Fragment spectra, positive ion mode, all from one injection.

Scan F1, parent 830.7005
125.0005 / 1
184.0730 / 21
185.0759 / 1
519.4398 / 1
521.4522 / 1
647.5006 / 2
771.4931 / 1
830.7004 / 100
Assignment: Level 3: PC O-40:1 | C48H96NO7P | [M+H]+. Only the total of carbons and double bonds is known. Retention time: 9.1 min.
Peak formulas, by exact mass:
- m/z 830.7004 C48H97NO7P+ (precursor)
- m/z 647.5006 C36H72O7P+
- m/z 184.0730 C5H15NO4P+

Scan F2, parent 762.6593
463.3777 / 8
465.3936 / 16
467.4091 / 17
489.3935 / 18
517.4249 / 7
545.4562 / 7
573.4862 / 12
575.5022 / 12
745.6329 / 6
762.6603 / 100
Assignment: Level 4: C47H88NO6+. Retention time: 9.3 min.
Peak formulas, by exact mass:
- m/z 762.6603 C47H88NO6+ (precursor)
- m/z 745.6329 C47H85O6+ (loss of NH3)
- m/z 575.5022 C37H67O4+
- m/z 573.4862 C37H65O4+
- m/z 545.4562 C35H61O4+
- m/z 517.4249 C33H57O4+
- m/z 489.3935 C31H53O4+
- m/z 467.4091 C29H55O4+
- m/z 465.3936 C29H53O4+
- m/z 463.3777 C29H51O4+

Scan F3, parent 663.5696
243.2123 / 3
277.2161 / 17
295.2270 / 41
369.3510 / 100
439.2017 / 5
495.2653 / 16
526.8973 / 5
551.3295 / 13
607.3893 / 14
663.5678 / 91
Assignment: C45H75O3+; most likely C45H74O3 as [M+H]+. No structure assigned. Likely class: Steroids and steroid derivatives. Retention time: 9.4 min.
Peak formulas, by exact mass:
- m/z 663.5678 C45H75O3+ (precursor)
- m/z 369.3510 C27H45+
- m/z 295.2270 C18H31O3+
- m/z 277.2161 C18H29O2+

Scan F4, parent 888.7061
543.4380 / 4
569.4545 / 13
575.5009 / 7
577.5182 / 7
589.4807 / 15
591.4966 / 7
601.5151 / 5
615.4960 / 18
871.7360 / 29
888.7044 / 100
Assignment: triacylglycerol; TG 54:10; C57H90O6; [M+NH4]+. Retention time: 9.4 min.
Peak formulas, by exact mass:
- m/z 888.7044 C57H94NO6+ (precursor)
- m/z 615.4960 C39H67O5+
- m/z 601.5151 C39H69O4+
- m/z 591.4966 C37H67O5+
- m/z 589.4807 C37H65O5+
- m/z 577.5182 C37H69O4+
- m/z 575.5009 C37H67O4+
- m/z 569.4545 C37H61O4+
- m/z 543.4380 C35H59O4+

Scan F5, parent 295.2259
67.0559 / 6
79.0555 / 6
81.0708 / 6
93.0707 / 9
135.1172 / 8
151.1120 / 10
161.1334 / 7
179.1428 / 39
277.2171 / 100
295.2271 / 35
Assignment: Ion formula C18H31O3+; adduct and structure open. Retention time: 9.5 min.
Peak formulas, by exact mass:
- m/z 295.2271 C18H31O3+ (precursor)
- m/z 277.2171 C18H29O2+ (loss of H2O)
- m/z 179.1428 C12H19O+
- m/z 161.1334 C12H17+
- m/z 151.1120 C10H15O+
- m/z 135.1172 C10H15+
- m/z 93.0707 C7H9+
- m/z 81.0708 C6H9+

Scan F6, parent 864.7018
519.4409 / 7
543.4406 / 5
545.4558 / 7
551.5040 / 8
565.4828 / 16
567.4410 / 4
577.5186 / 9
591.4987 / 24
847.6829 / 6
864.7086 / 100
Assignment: Ion formula probably C55H94NO6+. Retention time: 9.5 min.
Peak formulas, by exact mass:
- m/z 864.7086 C55H94NO6+ (precursor)
- m/z 847.6829 C55H91O6+ (loss of NH3)
- m/z 591.4987 C37H67O5+
- m/z 577.5186 C37H69O4+
- m/z 567.4410 C37H59O4+
- m/z 565.4828 C35H65O5+
- m/z 551.5040 C35H67O4+
- m/z 545.4558 C35H61O4+
- m/z 543.4406 C35H59O4+
- m/z 519.4409 C33H59O4+

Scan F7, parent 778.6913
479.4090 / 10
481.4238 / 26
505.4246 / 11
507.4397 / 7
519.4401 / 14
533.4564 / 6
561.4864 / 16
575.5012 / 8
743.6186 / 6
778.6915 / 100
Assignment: Ion formula C48H92NO6+; adduct and structure open. Likely class: Glycerolipids. Retention time: 9.7 min.
Peak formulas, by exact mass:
- m/z 778.6915 C48H92NO6+ (precursor)
- m/z 575.5012 C37H67O4+
- m/z 561.4864 C36H65O4+
- m/z 533.4564 C34H61O4+
- m/z 519.4401 C33H59O4+
- m/z 507.4397 C32H59O4+
- m/z 505.4246 C32H57O4+
- m/z 481.4238 C30H57O4+
- m/z 479.4090 C30H55O4+

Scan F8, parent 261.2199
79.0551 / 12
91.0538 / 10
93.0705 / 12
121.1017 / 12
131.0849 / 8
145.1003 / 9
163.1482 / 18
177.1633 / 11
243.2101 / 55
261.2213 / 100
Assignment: Ion formula C18H29O+; adduct and structure open. Likely class: Fatty Acyls. Retention time: 10.3 min.
Peak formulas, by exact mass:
- m/z 261.2213 C18H29O+ (precursor)
- m/z 243.2101 C18H27+ (loss of H2O)
- m/z 177.1633 C13H21+ (loss of C5H8O)
- m/z 163.1482 C12H19+ (loss of C6H10O)
- m/z 145.1003 C11H13+
- m/z 131.0849 C10H11+
- m/z 121.1017 C9H13+
- m/z 93.0705 C7H9+
- m/z 91.0538 C7H7+
- m/z 79.0551 C6H7+

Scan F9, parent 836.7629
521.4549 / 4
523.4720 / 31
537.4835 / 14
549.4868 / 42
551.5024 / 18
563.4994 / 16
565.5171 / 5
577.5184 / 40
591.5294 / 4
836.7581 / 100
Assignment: [M+NH4]+ of C52H98O6. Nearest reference: TG 49:1; the fit is partial. Only the total of carbons and double bonds is known. Class: triacylglycerol. Retention time: 10.3 min.
Peak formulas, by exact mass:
- m/z 577.5184 C37H69O4+
- m/z 565.5171 C36H69O4+
- m/z 563.4994 C36H67O4+
- m/z 551.5024 C35H67O4+
- m/z 549.4868 C35H65O4+

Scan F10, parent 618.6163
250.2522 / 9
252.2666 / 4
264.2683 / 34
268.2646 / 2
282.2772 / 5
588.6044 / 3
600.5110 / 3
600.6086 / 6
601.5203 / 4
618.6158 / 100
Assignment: Cer 18:1;O2/23:0, C41H81NO3, [M+H-H2O]+; ceramide by its class-specific fragments. Double-bond positions are not determined. Retention time: 10.4 min.
Peak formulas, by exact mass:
- m/z 618.6158 C41H80NO2+ (precursor)
- m/z 600.6086 C41H78NO+ (loss of H2O)
- m/z 588.6044 C40H78NO+ (loss of CH2O)
- m/z 282.2772 C18H36NO+
- m/z 268.2646 C17H34NO+
- m/z 264.2683 C18H34N+
- m/z 252.2666 C17H34N+
- m/z 250.2522 C17H32N+

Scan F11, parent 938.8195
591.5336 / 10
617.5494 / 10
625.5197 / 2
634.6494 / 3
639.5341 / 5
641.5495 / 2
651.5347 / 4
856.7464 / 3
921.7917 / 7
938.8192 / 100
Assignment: Ion formula C60H108NO6+; adduct and structure open. Likely class: Glycerolipids. Retention time: 10.5 min.
Peak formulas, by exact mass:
- m/z 938.8192 C60H108NO6+ (precursor)
- m/z 921.7917 C60H105O6+ (loss of NH3)
- m/z 856.7464 C55H100O6+•
- m/z 651.5347 C43H71O4+
- m/z 641.5495 C42H73O4+
- m/z 639.5341 C42H71O4+
- m/z 634.6494 C42H84NO2+
- m/z 625.5197 C41H69O4+
- m/z 617.5494 C40H73O4+
- m/z 591.5336 C38H71O4+

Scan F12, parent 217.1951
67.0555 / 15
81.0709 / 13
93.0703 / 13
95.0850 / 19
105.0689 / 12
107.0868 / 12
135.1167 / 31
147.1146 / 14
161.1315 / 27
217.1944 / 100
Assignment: Ion formula C16H25+; adduct and structure open. Retention time: 10.7 min.
Peak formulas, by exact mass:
- m/z 217.1944 C16H25+ (precursor)
- m/z 161.1315 C12H17+ (loss of C4H8)
- m/z 135.1167 C10H15+ (loss of C6H10)
- m/z 105.0689 C8H9+
- m/z 95.0850 C7H11+
- m/z 93.0703 C7H9+
- m/z 81.0709 C6H9+

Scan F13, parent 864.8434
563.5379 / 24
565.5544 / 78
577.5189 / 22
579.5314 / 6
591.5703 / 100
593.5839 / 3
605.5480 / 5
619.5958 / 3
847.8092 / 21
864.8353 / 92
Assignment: Ion formula probably C55H110NO5+. Retention time: 11.2 min.
Peak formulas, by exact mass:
- m/z 864.8353 C55H110NO5+ (precursor)
- m/z 847.8092 C55H107O5+ (loss of NH3)
- m/z 591.5703 C39H75O3+
- m/z 579.5314 C37H71O4+
- m/z 565.5544 C37H73O3+
- m/z 563.5379 C37H71O3+

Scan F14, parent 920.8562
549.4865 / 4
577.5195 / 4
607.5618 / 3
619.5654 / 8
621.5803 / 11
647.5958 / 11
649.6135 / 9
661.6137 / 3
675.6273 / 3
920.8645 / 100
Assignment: C58H114NO6+; most likely C58H110O6 as [M+NH4]+. No structure assigned. Likely class: Glycerolipids. Retention time: 11.2 min.
Peak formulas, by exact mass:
- m/z 920.8645 C58H114NO6+ (precursor)
- m/z 675.6273 C44H83O4+
- m/z 661.6137 C43H81O4+
- m/z 649.6135 C42H81O4+
- m/z 647.5958 C42H79O4+
- m/z 621.5803 C40H77O4+
- m/z 619.5654 C40H75O4+
- m/z 607.5618 C39H75O4+
- m/z 577.5195 C37H69O4+
- m/z 549.4865 C35H65O4+

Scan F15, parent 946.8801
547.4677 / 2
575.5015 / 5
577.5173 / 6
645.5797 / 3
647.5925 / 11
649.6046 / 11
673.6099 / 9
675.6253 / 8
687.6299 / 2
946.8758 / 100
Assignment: Ion formula C60H116NO6+; adduct and structure open. Likely class: Glycerolipids. Retention time: 11.2 min.
Peak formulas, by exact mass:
- m/z 946.8758 C60H116NO6+ (precursor)
- m/z 687.6299 C45H83O4+
- m/z 675.6253 C44H83O4+
- m/z 673.6099 C44H81O4+
- m/z 647.5925 C42H79O4+
- m/z 645.5797 C42H77O4+
- m/z 577.5173 C37H69O4+
- m/z 575.5015 C37H67O4+

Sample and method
Preparation in this study: Serum lipid extraction.
Method: LC-QTOF positive mode
Run type: pooled QC
Dataset: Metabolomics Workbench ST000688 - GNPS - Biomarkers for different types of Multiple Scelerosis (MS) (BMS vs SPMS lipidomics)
